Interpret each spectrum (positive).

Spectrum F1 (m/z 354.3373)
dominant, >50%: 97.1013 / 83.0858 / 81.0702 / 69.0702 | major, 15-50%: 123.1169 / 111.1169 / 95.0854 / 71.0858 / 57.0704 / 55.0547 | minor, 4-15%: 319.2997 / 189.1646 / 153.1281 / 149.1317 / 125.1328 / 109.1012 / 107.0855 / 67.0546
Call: Ion formula C22H44NO2+; adduct and structure open. RT = 6.6 min.
Assigned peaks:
55.0547 C4H7+
57.0704 C4H9+
67.0546 C5H7+
69.0702 C5H9+
71.0858 C5H11+
81.0702 C6H9+
83.0858 C6H11+
95.0854 C7H11+
97.1013 C7H13+
107.0855 C8H11+
109.1012 C8H13+
111.1169 C8H15+
123.1169 C9H15+
125.1328 C9H17+
149.1317 C11H17+
153.1281 C10H17O+
189.1646 C14H21+ (C8H23NO2 lost)
319.2997 C22H39O+ (H2O + NH3 lost)

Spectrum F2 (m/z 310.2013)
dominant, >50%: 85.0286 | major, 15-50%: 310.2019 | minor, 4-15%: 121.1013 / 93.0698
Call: Ion formula C17H28NO4+; adduct and structure open. Likely class: Fatty Acyls. RT = 3.8 min.
Assigned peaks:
85.0286 C4H5O2+
93.0698 C7H9+
121.1013 C9H13+ (C8H15NO4 lost)
310.2019 C17H28NO4+ (precursor)

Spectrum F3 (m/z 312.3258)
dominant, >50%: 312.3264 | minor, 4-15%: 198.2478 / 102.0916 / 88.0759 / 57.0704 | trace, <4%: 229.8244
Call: C20H42NO+; most likely C20H41NO as [M+H]+. No structure assigned. RT = 8.9 min.
Assigned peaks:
57.0704 C4H9+
88.0759 C4H10NO+
102.0916 C5H12NO+
312.3264 C20H42NO+ (precursor)
Possible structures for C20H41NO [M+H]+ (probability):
4-hexadecylmorpholine, CCCCCCCCCCCCCCCCN1CCOCC1: 0.43
Icosanamide, CCCCCCCCCCCCCCCCCCCC(N)=O: 0.07
2-hexadecyloxazinane, CCCCCCCCCCCCCCCCN1CCCCO1: 0.03
none of these: 0.47

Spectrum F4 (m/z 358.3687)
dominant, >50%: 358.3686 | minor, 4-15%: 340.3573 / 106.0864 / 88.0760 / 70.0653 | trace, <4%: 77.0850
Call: Ion formula C22H48NO2+; adduct and structure open. RT = 6.7 min.
Assigned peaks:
70.0653 C4H8N+
88.0760 C4H10NO+
106.0864 C4H12NO2+
340.3573 C22H46NO+ (H2O lost)
358.3686 C22H48NO2+ (precursor)
Possible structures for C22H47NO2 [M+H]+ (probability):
Stearyldiethanolamine, CCCCCCCCCCCCCCCCCCN(CCO)CCO: 0.11
none of these: 0.89

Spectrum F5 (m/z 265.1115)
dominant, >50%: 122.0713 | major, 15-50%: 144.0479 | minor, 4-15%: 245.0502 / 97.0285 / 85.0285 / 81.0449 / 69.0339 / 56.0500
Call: Ion formula C12H17N4OS+; adduct and structure open. RT = 0.3 min.
Assigned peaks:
56.0500 C3H6N+
69.0339 C4H5O+ (C8H12N4S lost)
81.0449 C4H5N2+ (C8H12N2OS lost)
122.0713 C6H8N3+ (C6H9NOS lost)
144.0479 C6H10NOS+ (C6H7N3 lost)

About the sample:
Source: Mus musculus
Mass spectrometer: Q Exactive
Extract: methanol-water (1:1)
Material: liver
Method: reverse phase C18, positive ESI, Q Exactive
Study: ABX 3D Mouse Plates 1-16
